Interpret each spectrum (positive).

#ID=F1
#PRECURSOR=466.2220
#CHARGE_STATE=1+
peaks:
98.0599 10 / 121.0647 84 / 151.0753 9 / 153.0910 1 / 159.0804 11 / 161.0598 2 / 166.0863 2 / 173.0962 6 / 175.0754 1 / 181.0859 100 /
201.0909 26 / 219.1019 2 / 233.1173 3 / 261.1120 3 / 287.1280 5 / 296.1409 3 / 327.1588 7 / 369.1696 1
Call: Ion formula C27H32NO6+; adduct and structure open. Retention time: 11.0 min.
Assigned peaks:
98.0599 = C5H8NO+
121.0647 = C8H9O+
151.0753 = C9H11O2+
159.0804 = C11H11O+
173.0962 = C12H13O+
181.0859 = C10H13O3+
201.0909 = C13H13O2+
287.1280 = C17H19O4+
327.1588 = C20H23O4+

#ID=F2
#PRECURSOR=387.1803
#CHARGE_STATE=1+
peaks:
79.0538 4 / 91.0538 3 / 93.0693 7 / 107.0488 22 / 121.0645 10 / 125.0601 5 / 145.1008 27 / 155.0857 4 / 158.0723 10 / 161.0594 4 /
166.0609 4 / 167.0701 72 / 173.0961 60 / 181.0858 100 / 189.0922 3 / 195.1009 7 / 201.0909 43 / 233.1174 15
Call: Level 2: Fragransin B2 | C22H28O7 | [M+H-H2O]+ | COc1cc(C2OC(c3cc(OC)c(O)c(OC)c3)C(C)C2C)cc(OC)c1O. Belongs to Lignans, neolignans and related compounds > Furanoid lignans. Retention time: 11.0 min.
Assigned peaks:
107.0488 = C7H7O+
121.0645 = C8H9O+
145.1008 = C11H13+
167.0701 = C9H11O3+
173.0961 = C12H13O+
181.0858 = C10H13O3+
195.1009 = C11H15O3+
201.0909 = C13H13O2+
233.1174 = C14H17O3+

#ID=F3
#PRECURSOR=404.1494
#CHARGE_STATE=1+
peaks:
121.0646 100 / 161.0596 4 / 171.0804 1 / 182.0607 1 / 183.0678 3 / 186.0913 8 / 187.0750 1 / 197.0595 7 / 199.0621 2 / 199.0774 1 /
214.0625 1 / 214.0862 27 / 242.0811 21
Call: Tentative composition C24H22NO5+. Retention time: 10.8 min.
Assigned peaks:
121.0646 = C8H9O+
161.0596 = C10H9O2+
186.0913 = C12H12NO+
197.0595 = C13H9O2+
214.0862 = C13H12NO2+
242.0811 = C14H12NO3+

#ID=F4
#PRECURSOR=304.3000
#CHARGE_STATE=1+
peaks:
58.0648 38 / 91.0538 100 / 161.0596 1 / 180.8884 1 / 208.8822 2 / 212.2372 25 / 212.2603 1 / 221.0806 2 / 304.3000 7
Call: Ion formula C21H38N+; adduct and structure open. Class: Benzene and substituted derivatives. Retention time: 10.9 min.
Assigned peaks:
58.0648 = C3H8N+
91.0538 = C7H7+
212.2372 = C14H30N+ (C7H8 lost)
304.3000 = C21H38N+ precursor

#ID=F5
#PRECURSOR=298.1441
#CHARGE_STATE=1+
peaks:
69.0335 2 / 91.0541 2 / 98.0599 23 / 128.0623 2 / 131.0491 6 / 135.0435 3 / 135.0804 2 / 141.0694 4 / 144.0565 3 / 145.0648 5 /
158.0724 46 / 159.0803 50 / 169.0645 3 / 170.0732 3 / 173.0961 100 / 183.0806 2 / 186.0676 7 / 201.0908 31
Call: C18H20NO3+; most likely C18H19NO3 as [M+H]+. No structure assigned. Retention time: 10.7 min.
Assigned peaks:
98.0599 = C5H8NO+
131.0491 = C9H7O+
145.0648 = C10H9O+
158.0724 = C11H10O+•
159.0803 = C11H11O+
173.0961 = C12H13O+
201.0908 = C13H13O2+ (C5H7NO lost)

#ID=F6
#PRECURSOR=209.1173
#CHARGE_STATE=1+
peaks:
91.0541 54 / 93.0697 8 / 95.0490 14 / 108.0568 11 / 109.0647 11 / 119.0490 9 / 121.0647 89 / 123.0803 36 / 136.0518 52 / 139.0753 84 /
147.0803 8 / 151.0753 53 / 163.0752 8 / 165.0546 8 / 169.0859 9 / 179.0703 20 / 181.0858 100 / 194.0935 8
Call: Ion formula C12H17O3+; adduct and structure open. Retention time: 10.8 min.
Assigned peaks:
91.0541 = C7H7+
93.0697 = C7H9+
95.0490 = C6H7O+
108.0568 = C7H8O+•
109.0647 = C7H9O+
119.0490 = C8H7O+ (C4H10O2 lost)
121.0647 = C8H9O+ (C4H8O2 lost)
123.0803 = C8H11O+ (C4H6O2 lost)
136.0518 = C8H8O2+•
139.0753 = C8H11O2+ (C4H6O lost)
147.0803 = C10H11O+ (C2H6O2 lost)
151.0753 = C9H11O2+ (C3H6O lost)
163.0752 = C10H11O2+ (C2H6O lost)
165.0546 = C9H9O3+ (C3H8 lost)
169.0859 = C9H13O3+ (C3H4 lost)
179.0703 = C10H11O3+ (C2H6 lost)
181.0858 = C10H13O3+ (C2H4 lost)

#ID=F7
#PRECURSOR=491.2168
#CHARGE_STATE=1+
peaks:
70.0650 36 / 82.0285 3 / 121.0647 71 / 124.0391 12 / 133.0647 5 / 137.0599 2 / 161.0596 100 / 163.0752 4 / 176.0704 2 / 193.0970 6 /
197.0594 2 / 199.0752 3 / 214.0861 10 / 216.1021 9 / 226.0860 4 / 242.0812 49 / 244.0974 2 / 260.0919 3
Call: Ion formula C28H31N2O6+; adduct and structure open. Retention time: 10.7 min.
Assigned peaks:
70.0650 = C4H8N+
121.0647 = C8H9O+
124.0391 = C6H6NO2+
133.0647 = C9H9O+
161.0596 = C10H9O2+
163.0752 = C10H11O2+
193.0970 = C10H13N2O2+
214.0861 = C13H12NO2+
216.1021 = C13H14NO2+
242.0812 = C14H12NO3+

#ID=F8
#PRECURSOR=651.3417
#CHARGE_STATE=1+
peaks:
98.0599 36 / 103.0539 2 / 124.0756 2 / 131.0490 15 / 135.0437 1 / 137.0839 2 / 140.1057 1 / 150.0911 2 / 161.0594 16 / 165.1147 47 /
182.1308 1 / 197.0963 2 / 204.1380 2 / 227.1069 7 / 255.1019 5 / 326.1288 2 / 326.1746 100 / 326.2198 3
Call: Ion formula C40H47N2O6+; adduct and structure open. Class: Benzodioxoles. Retention time: 10.7 min.
Assigned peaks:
98.0599 = C5H8NO+
131.0490 = C9H7O+
161.0594 = C10H9O2+
165.1147 = C10H15NO+•
227.1069 = C15H15O2+
255.1019 = C16H15O3+
326.1746 = C20H24NO3+

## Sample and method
Organism or sample type: Piper
Mass spectrometer: Orbitrap ID-X
Study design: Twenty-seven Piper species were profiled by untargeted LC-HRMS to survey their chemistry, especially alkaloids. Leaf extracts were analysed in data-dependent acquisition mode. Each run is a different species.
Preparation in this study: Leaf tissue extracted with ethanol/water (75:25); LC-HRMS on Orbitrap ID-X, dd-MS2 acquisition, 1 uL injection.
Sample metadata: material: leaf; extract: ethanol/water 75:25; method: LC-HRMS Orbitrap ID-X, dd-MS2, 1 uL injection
Study: Piper Plants LC-HRMS Screening
Keywords: Piper, Plants, DDA Acquisition, Alkaloids
Accession: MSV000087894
